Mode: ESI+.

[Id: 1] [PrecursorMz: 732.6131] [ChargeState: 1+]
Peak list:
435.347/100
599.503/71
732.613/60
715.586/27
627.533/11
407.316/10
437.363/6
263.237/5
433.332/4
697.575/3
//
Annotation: triacylglycerol; TG 42:4; C45H78O6; [M+NH4]+. RT 8.6 min.
Annotated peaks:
263.237 = C18H31O+
407.316 = C25H43O4+
433.332 = C27H45O4+
435.347 = C27H47O4+
437.363 = C27H49O4+
599.503 = C39H67O4+
627.533 = C41H71O4+
715.586 = C45H79O6+ (loss of NH3)
732.613 = C45H82NO6+ precursor

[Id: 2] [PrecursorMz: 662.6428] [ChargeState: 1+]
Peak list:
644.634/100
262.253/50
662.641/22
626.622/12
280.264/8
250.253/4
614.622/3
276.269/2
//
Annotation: Likely formula C43H83NO3 ([M+H]+, ion C43H84NO3+). RT 8.7 min.
Annotated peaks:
250.253 = C17H32N+
262.253 = C18H32N+
280.264 = C18H34NO+
626.622 = C43H80NO+ (loss of 2 H2O)
644.634 = C43H82NO2+ (loss of H2O)
662.641 = C43H84NO3+ precursor

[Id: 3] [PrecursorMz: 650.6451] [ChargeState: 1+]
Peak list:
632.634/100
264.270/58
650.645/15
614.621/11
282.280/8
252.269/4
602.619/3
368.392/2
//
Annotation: Cer 18:1;O2/24:0, C42H83NO3, [M+H]+; ceramide by its class-specific fragments. RT 8.9 min.
Annotated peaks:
252.269 = C17H34N+
264.270 = C18H34N+
282.280 = C18H36NO+
632.634 = C42H82NO2+ (loss of H2O)
650.645 = C42H84NO3+ precursor

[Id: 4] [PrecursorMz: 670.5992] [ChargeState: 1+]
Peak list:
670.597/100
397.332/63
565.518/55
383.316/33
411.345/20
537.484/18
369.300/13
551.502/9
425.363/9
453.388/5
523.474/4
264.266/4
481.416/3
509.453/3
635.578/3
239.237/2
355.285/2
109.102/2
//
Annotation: Lipid: TG 37:0 (C40H76O6, [M+NH4]+). RT 8.9 min.
Annotated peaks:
369.300 = C22H41O4+
383.316 = C23H43O4+
397.332 = C24H45O4+
425.363 = C26H49O4+
523.474 = C33H63O4+
551.502 = C35H67O4+
565.518 = C36H69O4+
670.597 = C40H80NO6+ precursor

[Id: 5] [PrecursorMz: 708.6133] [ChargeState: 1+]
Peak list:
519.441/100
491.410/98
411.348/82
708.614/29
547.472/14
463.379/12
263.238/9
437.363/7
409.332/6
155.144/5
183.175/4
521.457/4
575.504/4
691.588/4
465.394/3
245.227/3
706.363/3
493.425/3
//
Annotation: triacylglycerol; TG 40:2; C43H78O6; [M+NH4]+. RT 8.8 min.
Annotated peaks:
155.144 = C10H19O+
183.175 = C12H23O+
263.238 = C18H31O+
409.332 = C25H45O4+
411.348 = C25H47O4+
437.363 = C27H49O4+
463.379 = C29H51O4+
491.410 = C31H55O4+
519.441 = C33H59O4+
547.472 = C35H63O4+
708.614 = C43H82NO6+ precursor

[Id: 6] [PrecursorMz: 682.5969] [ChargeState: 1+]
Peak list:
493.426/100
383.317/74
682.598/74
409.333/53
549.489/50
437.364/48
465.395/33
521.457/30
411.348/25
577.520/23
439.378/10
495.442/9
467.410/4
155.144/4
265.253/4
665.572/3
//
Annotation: triacylglycerol; TG 38:1; C41H76O6; [M+NH4]+. RT 8.8 min.
Annotated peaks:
383.317 = C23H43O4+
409.333 = C25H45O4+
411.348 = C25H47O4+
437.364 = C27H49O4+
439.378 = C27H51O4+
465.395 = C29H53O4+
467.410 = C29H55O4+
493.426 = C31H57O4+
495.442 = C31H59O4+
521.457 = C33H61O4+
549.489 = C35H65O4+
577.520 = C37H69O4+
682.598 = C41H80NO6+ precursor

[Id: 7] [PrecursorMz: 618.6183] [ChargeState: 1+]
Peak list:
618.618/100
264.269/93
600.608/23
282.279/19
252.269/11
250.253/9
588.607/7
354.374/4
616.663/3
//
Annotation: The ion is C41H80NO2+. Likely class: Sphingolipids. RT 8.7 min.
Annotated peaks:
250.253 = C17H32N+
252.269 = C17H34N+
264.269 = C18H34N+
282.279 = C18H36NO+
354.374 = C23H48NO+
588.607 = C40H78NO+ (loss of CH2O)
600.608 = C41H78NO+ (loss of H2O)
618.618 = C41H80NO2+ precursor

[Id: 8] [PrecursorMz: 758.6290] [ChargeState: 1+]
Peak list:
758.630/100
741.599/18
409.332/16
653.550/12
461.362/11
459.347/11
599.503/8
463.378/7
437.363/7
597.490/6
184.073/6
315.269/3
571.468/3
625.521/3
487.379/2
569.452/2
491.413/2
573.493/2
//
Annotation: triacylglycerol; TG 44:5; C47H80O6; [M+NH4]+. RT 8.8 min.
Annotated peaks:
315.269 = C22H35O+
409.332 = C25H45O4+
437.363 = C27H49O4+
459.347 = C29H47O4+
461.362 = C29H49O4+
463.378 = C29H51O4+
487.379 = C31H51O4+
491.413 = C31H55O4+
597.490 = C39H65O4+
599.503 = C39H67O4+
625.521 = C41H69O4+
653.550 = C43H73O4+
758.630 = C47H84NO6+ precursor

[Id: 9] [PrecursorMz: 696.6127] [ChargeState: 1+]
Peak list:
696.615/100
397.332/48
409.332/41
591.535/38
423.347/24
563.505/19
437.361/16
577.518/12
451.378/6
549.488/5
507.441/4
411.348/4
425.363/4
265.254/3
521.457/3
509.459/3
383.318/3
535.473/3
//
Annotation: Lipid: TG 39:1 (C42H78O6, [M+NH4]+). RT 9.0 min.
Annotated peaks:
265.254 = C18H33O+
383.318 = C23H43O4+
397.332 = C24H45O4+
409.332 = C25H45O4+
411.348 = C25H47O4+
423.347 = C26H47O4+
425.363 = C26H49O4+
437.361 = C27H49O4+
451.378 = C28H51O4+
507.441 = C32H59O4+
509.459 = C32H61O4+
521.457 = C33H61O4+
535.473 = C34H63O4+
549.488 = C35H65O4+
563.505 = C36H67O4+
577.518 = C37H69O4+
591.535 = C38H71O4+
696.615 = C42H82NO6+ precursor

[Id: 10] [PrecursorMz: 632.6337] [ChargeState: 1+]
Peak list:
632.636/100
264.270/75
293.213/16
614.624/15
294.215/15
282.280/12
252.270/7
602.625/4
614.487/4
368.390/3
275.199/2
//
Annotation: The ion is C42H82NO2+. RT 8.9 min.
Annotated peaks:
252.270 = C17H34N+
264.270 = C18H34N+
282.280 = C18H36NO+
368.390 = C24H50NO+
602.625 = C41H80NO+ (loss of CH2O)
614.624 = C42H80NO+ (loss of H2O)
632.636 = C42H82NO2+ precursor

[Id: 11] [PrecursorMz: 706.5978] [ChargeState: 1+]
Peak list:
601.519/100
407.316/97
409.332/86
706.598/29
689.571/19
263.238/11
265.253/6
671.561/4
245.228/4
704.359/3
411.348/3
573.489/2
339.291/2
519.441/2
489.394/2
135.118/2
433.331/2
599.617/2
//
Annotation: Level 3: TG 40:3 | C43H76O6 | [M+NH4]+. RT 8.6 min.
Annotated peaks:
263.238 = C18H31O+
265.253 = C18H33O+
407.316 = C25H43O4+
409.332 = C25H45O4+
601.519 = C39H69O4+
689.571 = C43H77O6+ (loss of NH3)
706.598 = C43H80NO6+ precursor

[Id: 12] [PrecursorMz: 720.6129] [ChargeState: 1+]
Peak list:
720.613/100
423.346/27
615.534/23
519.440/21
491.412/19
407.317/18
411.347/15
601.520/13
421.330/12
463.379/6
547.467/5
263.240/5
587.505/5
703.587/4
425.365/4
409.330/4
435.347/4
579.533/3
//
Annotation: Level 3: TG 41:3 | C44H78O6 | [M+NH4]+. RT 8.8 min.
Annotated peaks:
407.317 = C25H43O4+
409.330 = C25H45O4+
411.347 = C25H47O4+
421.330 = C26H45O4+
423.346 = C26H47O4+
425.365 = C26H49O4+
435.347 = C27H47O4+
463.379 = C29H51O4+
491.412 = C31H55O4+
519.440 = C33H59O4+
587.505 = C38H67O4+
601.520 = C39H69O4+
615.534 = C40H71O4+
703.587 = C44H79O6+ (loss of NH3)
720.613 = C44H82NO6+ precursor

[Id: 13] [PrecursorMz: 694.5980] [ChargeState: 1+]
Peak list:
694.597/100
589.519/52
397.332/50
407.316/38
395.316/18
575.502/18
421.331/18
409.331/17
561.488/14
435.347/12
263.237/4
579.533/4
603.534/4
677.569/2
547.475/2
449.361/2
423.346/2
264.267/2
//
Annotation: Level 3: TG 39:2 | C42H76O6 | [M+NH4]+. Only the total of carbons and double bonds is known. RT 8.7 min.
Annotated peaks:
263.237 = C18H31O+
395.316 = C24H43O4+
397.332 = C24H45O4+
407.316 = C25H43O4+
409.331 = C25H45O4+
421.331 = C26H45O4+
435.347 = C27H47O4+
547.475 = C35H63O4+
561.488 = C36H65O4+
575.502 = C37H67O4+
579.533 = C37H71O4+
589.519 = C38H69O4+
603.534 = C39H71O4+ (loss of C3H9NO2)
694.597 = C42H80NO6+ precursor

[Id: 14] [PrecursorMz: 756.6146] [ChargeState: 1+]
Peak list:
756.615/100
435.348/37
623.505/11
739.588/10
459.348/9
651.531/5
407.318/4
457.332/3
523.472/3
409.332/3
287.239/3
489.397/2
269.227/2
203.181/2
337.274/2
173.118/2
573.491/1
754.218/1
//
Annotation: [M+NH4]+ of TG 44:6, C47H78O6 (rule-based lipid annotation). RT 8.6 min.
Annotated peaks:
173.118 = C9H17O3+
203.181 = C15H23+
269.227 = C20H29+
287.239 = C20H31O+
337.274 = C21H37O3+
407.318 = C25H43O4+
409.332 = C25H45O4+
435.348 = C27H47O4+
457.332 = C29H45O4+
459.348 = C29H47O4+
489.397 = C31H53O4+
523.472 = C33H63O4+
623.505 = C41H67O4+
739.588 = C47H79O6+ (loss of NH3)
756.615 = C47H82NO6+ precursor

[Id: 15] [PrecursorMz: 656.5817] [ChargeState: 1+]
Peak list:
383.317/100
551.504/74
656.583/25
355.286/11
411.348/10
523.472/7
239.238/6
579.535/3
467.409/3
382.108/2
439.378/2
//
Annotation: Lipid: TG 36:0 (C39H74O6, [M+NH4]+). RT 8.7 min.
Annotated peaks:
239.238 = C16H31O+
355.286 = C21H39O4+
383.317 = C23H43O4+
411.348 = C25H47O4+
523.472 = C33H63O4+
551.504 = C35H67O4+
656.583 = C39H78NO6+ precursor

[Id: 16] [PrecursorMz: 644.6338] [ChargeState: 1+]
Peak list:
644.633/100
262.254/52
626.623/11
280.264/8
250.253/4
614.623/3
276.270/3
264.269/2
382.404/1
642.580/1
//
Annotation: The ion is C43H82NO2+. RT 8.7 min.
Annotated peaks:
250.253 = C17H32N+
262.254 = C18H32N+
276.270 = C19H34N+
280.264 = C18H34NO+
614.623 = C42H80NO+ (loss of CH2O)
626.623 = C43H80NO+ (loss of H2O)
644.633 = C43H82NO2+ precursor

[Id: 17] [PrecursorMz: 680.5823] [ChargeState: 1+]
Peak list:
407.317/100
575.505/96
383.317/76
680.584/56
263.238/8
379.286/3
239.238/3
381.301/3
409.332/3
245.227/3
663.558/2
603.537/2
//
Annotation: Likely formula C41H74O6 ([M+NH4]+, ion C41H78NO6+). Likely class: Glycerolipids. RT 8.5 min.
Annotated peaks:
263.238 = C18H31O+
383.317 = C23H43O4+
407.317 = C25H43O4+
575.505 = C37H67O4+
680.584 = C41H78NO6+ precursor

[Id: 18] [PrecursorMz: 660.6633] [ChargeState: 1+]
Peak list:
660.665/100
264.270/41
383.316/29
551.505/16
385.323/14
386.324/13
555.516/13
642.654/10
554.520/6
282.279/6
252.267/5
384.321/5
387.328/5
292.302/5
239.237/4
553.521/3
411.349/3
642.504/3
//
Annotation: [M+H-H2O]+ of Cer 18:1;O2/26:0, C44H87NO3 (rule-based lipid annotation). RT 8.8 min.
Annotated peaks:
239.237 = C16H31O+
264.270 = C18H34N+
282.279 = C18H36NO+
292.302 = C20H38N+
642.654 = C44H84NO+ (loss of H2O)
660.665 = C44H86NO2+ precursor

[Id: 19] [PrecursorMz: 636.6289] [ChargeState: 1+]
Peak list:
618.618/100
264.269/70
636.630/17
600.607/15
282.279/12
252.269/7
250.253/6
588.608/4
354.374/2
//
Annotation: Cer 18:1;O2/23:0, C41H81NO3, [M+H]+; ceramide by its class-specific fragments. RT 8.7 min.
Annotated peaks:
250.253 = C17H32N+
252.269 = C17H34N+
264.269 = C18H34N+
282.279 = C18H36NO+
600.607 = C41H78NO+ (loss of 2 H2O)
618.618 = C41H80NO2+ (loss of H2O)
636.630 = C41H82NO3+ precursor

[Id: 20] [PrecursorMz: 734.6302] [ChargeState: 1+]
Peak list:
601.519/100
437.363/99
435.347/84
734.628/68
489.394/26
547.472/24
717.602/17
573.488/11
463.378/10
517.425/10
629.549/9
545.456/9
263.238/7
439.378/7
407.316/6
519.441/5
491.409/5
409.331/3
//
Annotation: triacylglycerol; TG 42:3; C45H80O6; [M+NH4]+. Sum composition; the individual chains are not resolved. RT 8.9 min.
Annotated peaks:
263.238 = C18H31O+
407.316 = C25H43O4+
435.347 = C27H47O4+
437.363 = C27H49O4+
439.378 = C27H51O4+
463.378 = C29H51O4+
489.394 = C31H53O4+
491.409 = C31H55O4+
517.425 = C33H57O4+
519.441 = C33H59O4+
545.456 = C35H61O4+
547.472 = C35H63O4+
573.488 = C37H65O4+
601.519 = C39H69O4+
629.549 = C41H73O4+
717.602 = C45H81O6+ (loss of NH3)
734.628 = C45H84NO6+ precursor

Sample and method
Species named by the depositors: Homo sapiens/Rattus norvegicus
Study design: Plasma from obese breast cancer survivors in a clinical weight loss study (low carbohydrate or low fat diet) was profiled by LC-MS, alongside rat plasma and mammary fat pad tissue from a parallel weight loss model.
Method: QTOF positive mode
Study: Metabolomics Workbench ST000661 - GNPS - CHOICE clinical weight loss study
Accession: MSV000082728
